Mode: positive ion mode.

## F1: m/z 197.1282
(69.069 22%)[C5H9+] (80.049 18%)[C5H6N+] (88.076 28%)[C4H10NO+] (94.066 18%)[C6H8N+] (95.061 56%)[C5H7N2+] (96.081 27%)[C6H10N+] (102.091 19%)[C5H12NO+] (109.076 20%)[C6H9N2+] (123.092 100%)[C7H11N2+] (127.087 30%)[C6H11N2O+] (131.082 35%)[C5H11N2O2+] (137.108 31%)[C8H13N2+] (139.086 41%)[C7H11N2O+] (140.094 55%) (157.097 58%)[C7H13N2O2+] (163.122 65%) (165.138 29%) (197.128 60%)[C10H17N2O2+ precursor]
ID: Composition C10H17N2O2+; not identified further. RT 659 s.

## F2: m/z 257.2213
(72.081 9%)[C4H10N+] (82.065 20%)[C5H8N+] (83.072 12%) (84.045 70%)[C4H6NO+] (85.076 12%)[C4H9N2+] (88.076 8%)[C4H10NO+] (98.060 17%)[C5H8NO+] (99.092 100%)[C5H11N2+] (100.076 10%)[C5H10NO+] (100.098 24%) (112.076 50%)[C6H10NO+] (117.101 8%)[C5H13N2O+] (126.091 8%)[C7H12NO+] (127.086 8%)[C6H11N2O+] (155.130 13%) (169.146 12%) (239.212 23%)[C14H27N2O+] (240.219 30%)
ID: The ion is best explained as C14H29N2O2+. RT 595 s.

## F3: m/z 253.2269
(70.065 5%)[C4H8N+] (72.081 8%)[C4H10N+] (82.065 30%)[C5H8N+] (83.073 28%) (84.080 5%)[C5H10N+] (85.076 23%)[C4H9N2+] (95.085 3%) (99.092 100%)[C5H11N2+] (100.099 25%) (122.085 3%) (127.087 7%)[C6H11N2O+] (172.169 4%) (235.217 11%)[C15H27N2+] (237.232 6%) (253.228 45%)[C15H29N2O+ precursor]
ID: Ion formula probably C15H29N2O+. RT 639 s.

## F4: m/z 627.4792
(207.158 4%) (251.173 5%) (324.225 13%) (325.234 100%)[C17H34NaO4+] (326.237 17%)
ID: Composition C34H68NaO8+; not identified further. RT 782 s.

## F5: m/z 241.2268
(73.052 20%) (81.070 13%)[C6H9+] (84.081 18%)[C5H10N+] (86.060 57%)[C4H8NO+] (88.076 27%)[C4H10NO+] (98.096 79%)[C6H12N+] (99.092 24%)[C5H11N2+] (100.076 25%)[C5H10NO+] (101.107 10%)[C5H13N2+] (114.091 18%)[C6H12NO+] (115.123 42%)[C6H15N2+] (128.107 15%)[C7H14NO+] (144.138 12%)[C8H18NO+] (157.146 51%) (167.154 11%)[C10H19N2+] (223.217 9%)[C14H27N2+] (227.211 26%)[C13H27N2O+] (241.227 100%)[C14H29N2O+ precursor]
ID: Ion formula probably C14H29N2O+. RT 603 s.

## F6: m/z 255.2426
(84.081 71%)[C5H10N+] (85.083 4%) (101.107 37%)[C5H13N2+] (102.110 2%) (172.169 10%)[C10H22NO+] (195.184 5%)[C12H23N2+] (237.232 8%)[C15H29N2+] (238.216 10%)[C15H28NO+] (255.242 100%)[C15H31N2O+ precursor]
ID: Composition C15H31N2O+; not identified further. RT 708 s.

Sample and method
Organism: Burkholderia cenocepacia
Mass spectrometer: impact II
This injection: medium: M9 minimal medium; extract: C18 SPE; genotype: wild type; method: positive mode, impact II; strain: K56-2
Data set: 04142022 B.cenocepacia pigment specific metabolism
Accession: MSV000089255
